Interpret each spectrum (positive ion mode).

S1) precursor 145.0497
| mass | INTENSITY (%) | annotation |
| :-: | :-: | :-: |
| 71.049 | 24 | C4H7O+ |
| 81.034 | 11 | C5H5O+ |
| 85.029 | 20 | C4H5O2+ |
| 97.028 | 4 | C5H5O2+ |
| 99.044 | 100 | C5H7O2+ |
| 121.966 | 36 |  |
| 122.019 | 4 |  |
| 127.039 | 24 | C6H7O3+ |
| 145.050 | 15 | C6H9O4+ precursor |
Best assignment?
The ion is C6H9O4+. Confidence 1.00. Observed at 9.4 min.

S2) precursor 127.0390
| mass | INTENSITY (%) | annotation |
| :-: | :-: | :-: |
| 71.050 | 32 | C4H7O+ |
| 81.034 | 75 | C5H5O+ |
| 81.070 | 4 |  |
| 83.013 | 5 | C4H3O2+ |
| 85.029 | 5 | C4H5O2+ |
| 97.029 | 11 | C5H5O2+ |
| 99.044 | 45 | C5H7O2+ |
| 109.029 | 32 | C6H5O2+ |
| 127.039 | 100 | C6H7O3+ precursor |
Identity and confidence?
The ion is C6H7O3+. Possibly formed in the source. Confidence 1.00. Observed at 9.4 min.

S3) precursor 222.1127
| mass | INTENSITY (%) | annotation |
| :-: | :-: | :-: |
| 91.054 | 40 | C7H7+ |
| 107.049 | 7 | C7H7O+ |
| 118.041 | 12 | C8H6O+• |
| 119.049 | 66 | C8H7O+ |
| 124.084 | 2 |  |
| 135.044 | 36 | C8H7O2+ |
| 149.006 | 4 |  |
| 162.137 | 2 |  |
| 163.039 | 17 | C9H7O3+ |
| 176.070 | 2 |  |
| 178.123 | 51 | C11H16NO+ |
| 194.162 | 19 |  |
| 222.113 | 100 | C12H16NO3+ precursor |
What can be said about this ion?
The ion is C12H16NO3+. Confidence 1.00. Observed at 9.4 min.

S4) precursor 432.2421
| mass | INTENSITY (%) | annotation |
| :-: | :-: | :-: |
| 79.055 | 17 | C6H7+ |
| 81.070 | 30 | C6H9+ |
| 88.039 | 100 | C3H6NO2+ |
| 91.054 | 11 | C7H7+ |
| 93.070 | 20 | C7H9+ |
| 95.049 | 12 | C6H7O+ |
| 95.086 | 21 | C7H11+ |
| 107.086 | 15 | C8H11+ |
| 109.101 | 56 | C8H13+ |
| 119.086 | 14 | C9H11+ |
| 122.027 | 46 | C3H8NO2S+ |
| 125.096 | 42 | C8H13O+ |
| 137.071 | 14 |  |
| 137.096 | 12 | C9H13O+ |
| 139.112 | 80 | C9H15O+ |
| 155.107 | 27 | C9H15O2+ |
| 173.118 | 81 | C9H17O3+ |
| 234.990 | 23 |  |
| 242.122 | 13 | C12H20NO2S+ |
| 275.201 | 16 | C18H27O2+ |
| 293.211 | 82 | C18H29O3+ |
| 323.078 | 12 |  |
What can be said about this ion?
Tentative composition C21H38NO6S+. Confidence 0.74. Observed at 9.4 min.

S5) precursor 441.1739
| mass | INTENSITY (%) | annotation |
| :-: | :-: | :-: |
| 81.070 | 2 | C6H9+ |
| 93.070 | 2 | C7H9+ |
| 95.086 | 2 | C7H11+ |
| 107.086 | 3 | C8H11+ |
| 109.101 | 2 | C8H13+ |
| 119.086 | 3 | C9H11+ |
| 121.102 | 2 | C9H13+ |
| 133.101 | 2 | C10H13+ |
| 165.091 | 4 | C10H13O2+ |
| 175.148 | 5 | C13H19+ |
| 177.164 | 2 | C13H21+ |
| 193.120 | 4 | C10H18NaO2+ |
| 227.053 | 2 | C8H12NaO6+ |
| 268.101 | 2 |  |
| 279.156 | 5 | C14H24NaO4+ |
| 287.038 | 2 | C9H12NaO9+ |
| 289.053 | 7 | C9H14NaO9+ |
| 355.174 | 7 | C16H28NaO7+ |
| 379.172 | 5 | C18H28NaO7+ |
| 397.184 | 37 | C18H30NaO8+ |
| 423.163 | 13 | C19H28NaO9+ |
| 441.172 | 100 | C19H30NaO10+ precursor |
Annotation?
C19H30NaO10+; most likely C19H30O10 as [M+Na]+. No structure assigned. Confidence 0.94. Observed at 9.5 min.
Possible structures for C19H30O10 [M+Na]+ (probability): CC(C)C1=CC(OC2OC(COC(=O)CC(=O)O)C(O)C(O)C2O)C(C)(O)CC1: 0.12; C=CC(C)(O)CCC=C(C)COC1OC(COC(=O)CC(=O)O)C(O)C(O)C1O (in silico): 0.08; none of these: 0.80

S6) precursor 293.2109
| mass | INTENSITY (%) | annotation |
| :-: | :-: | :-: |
| 71.086 | 17 | C5H11+ |
| 79.055 | 21 | C6H7+ |
| 81.070 | 32 | C6H9+ |
| 91.054 | 23 | C7H7+ |
| 93.070 | 27 | C7H9+ |
| 95.049 | 21 | C6H7O+ |
| 95.086 | 26 | C7H11+ |
| 99.080 | 16 | C6H11O+ |
| 105.070 | 20 | C8H9+ |
| 107.086 | 28 | C8H11+ |
| 109.065 | 14 | C7H9O+ |
| 109.101 | 13 | C8H13+ |
| 119.086 | 18 | C9H11+ |
| 121.101 | 14 | C9H13+ |
| 133.101 | 23 | C10H13+ |
| 149.096 | 14 | C10H13O+ |
| 151.112 | 49 | C10H15O+ |
| 159.117 | 13 | C12H15+ |
| 165.128 | 15 | C11H17O+ |
| 177.127 | 16 | C12H17O+ |
| 275.200 | 45 | C18H27O2+ |
| 293.211 | 100 | C18H29O3+ precursor |
Best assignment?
The ion is C18H29O3+. Confidence 1.00. Observed at 9.5 min.

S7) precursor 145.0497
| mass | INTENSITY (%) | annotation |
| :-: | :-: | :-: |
| 71.050 | 25 | C4H7O+ |
| 81.034 | 9 | C5H5O+ |
| 85.029 | 15 | C4H5O2+ |
| 99.044 | 100 | C5H7O2+ |
| 103.956 | 5 |  |
| 121.966 | 61 |  |
| 122.019 | 5 |  |
| 127.039 | 24 | C6H7O3+ |
| 145.050 | 17 | C6H9O4+ precursor |
What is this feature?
The ion is C6H9O4+. Confidence 1.00. Observed at 9.5 min.

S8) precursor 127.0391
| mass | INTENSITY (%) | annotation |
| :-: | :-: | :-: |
| 71.050 | 16 | C4H7O+ |
| 79.054 | 1 |  |
| 81.034 | 20 | C5H5O+ |
| 81.070 | 4 |  |
| 83.013 | 1 | C4H3O2+ |
| 83.049 | 1 | C5H7O+ |
| 84.960 | 1 |  |
| 84.992 | 1 | C3HO3+ |
| 85.029 | 4 | C4H5O2+ |
| 97.029 | 2 | C5H5O2+ |
| 99.044 | 27 | C5H7O2+ |
| 109.029 | 17 | C6H5O2+ |
| 109.065 | 1 |  |
| 109.101 | 2 |  |
| 110.024 | 1 |  |
| 116.972 | 1 |  |
| 127.039 | 100 | C6H7O3+ precursor |
What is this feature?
The ion is C6H7O3+. Confidence 1.00. Observed at 9.5 min.

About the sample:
Organism or sample type: Solanum lycopersicum
Mass spectrometer: Q Exactive
Preparation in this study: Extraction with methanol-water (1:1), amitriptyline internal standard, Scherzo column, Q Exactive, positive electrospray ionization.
Extract: methanol-water (1:1)
Method: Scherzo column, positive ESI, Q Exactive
Material: Seed
Title: Tomato Endophyte Positive Mode
